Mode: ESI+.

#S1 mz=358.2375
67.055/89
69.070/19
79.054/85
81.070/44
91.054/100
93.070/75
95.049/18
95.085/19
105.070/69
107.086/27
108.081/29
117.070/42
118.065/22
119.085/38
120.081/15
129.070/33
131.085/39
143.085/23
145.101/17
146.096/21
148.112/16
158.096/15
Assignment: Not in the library, but it fragments like Canrenoic acid (CC12CCC(=O)C=C1C=CC1C2CCC2(C)C1CCC2(O)CCC(=O)O) offset by -0.9840 = +HN -O. 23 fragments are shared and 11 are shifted. That gives C22H31NO3 ([M+H]+). Reads as O replaced by NH (such as acid to amide). The scaffold is a hypothesis. RT 6.4 min.
Fragment ions: m/z 67.055 C5H7+ | m/z 79.054 C6H7+ | m/z 81.070 C6H9+ | m/z 91.054 C7H7+ | m/z 93.070 C7H9+ | m/z 95.049 C6H7O+ | m/z 95.085 C7H11+ | m/z 105.070 C8H9+ | m/z 107.086 C8H11+ | m/z 108.081 C7H10N+ | m/z 117.070 C9H9+ | m/z 119.085 C9H11+ | m/z 120.081 C8H10N+ | m/z 129.070 C10H9+ | m/z 131.085 C10H11+ | m/z 143.085 C11H11+ | m/z 145.101 C11H13+ | m/z 146.096 C10H12N+ | m/z 148.112 C10H14N+ | m/z 158.096 C11H12N+

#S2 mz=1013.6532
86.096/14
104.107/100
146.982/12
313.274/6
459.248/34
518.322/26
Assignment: Ion formula C48H100N2NaO14P2+; adduct and structure open. Estimated probability 0.99. RT 6.3 min.
Fragment ions: m/z 86.096 C5H12N+ | m/z 104.107 C5H14NO+ | m/z 146.982 C2H5NaO4P+ | m/z 518.322 C24H50NNaO7P+

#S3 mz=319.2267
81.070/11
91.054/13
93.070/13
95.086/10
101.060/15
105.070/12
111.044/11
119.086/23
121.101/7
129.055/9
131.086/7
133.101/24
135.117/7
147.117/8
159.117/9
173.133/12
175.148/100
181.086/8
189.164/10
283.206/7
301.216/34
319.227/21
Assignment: Ion formula C20H31O3+; adduct and structure open. Estimated probability 1.00. RT 6.4 min.
Fragment ions: m/z 81.070 C6H9+ | m/z 91.054 C7H7+ | m/z 93.070 C7H9+ | m/z 95.086 C7H11+ | m/z 101.060 C5H9O2+ | m/z 105.070 C8H9+ | m/z 111.044 C6H7O2+ | m/z 119.086 C9H11+ | m/z 121.101 C9H13+ | m/z 129.055 C6H9O3+ | m/z 131.086 C10H11+ | m/z 133.101 C10H13+ | m/z 135.117 C10H15+ | m/z 147.117 C11H15+ | m/z 159.117 C12H15+ | m/z 173.133 C13H17+ | m/z 175.148 C13H19+ | m/z 181.086 C10H13O3+ | m/z 189.164 C14H21+ | m/z 283.206 C20H27O+ loss of 2 H2O | m/z 301.216 C20H29O2+ loss of H2O | m/z 319.227 C20H31O3+ (precursor)

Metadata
Source given for the study: environmental samples
Acquired on: Q Exactive
Study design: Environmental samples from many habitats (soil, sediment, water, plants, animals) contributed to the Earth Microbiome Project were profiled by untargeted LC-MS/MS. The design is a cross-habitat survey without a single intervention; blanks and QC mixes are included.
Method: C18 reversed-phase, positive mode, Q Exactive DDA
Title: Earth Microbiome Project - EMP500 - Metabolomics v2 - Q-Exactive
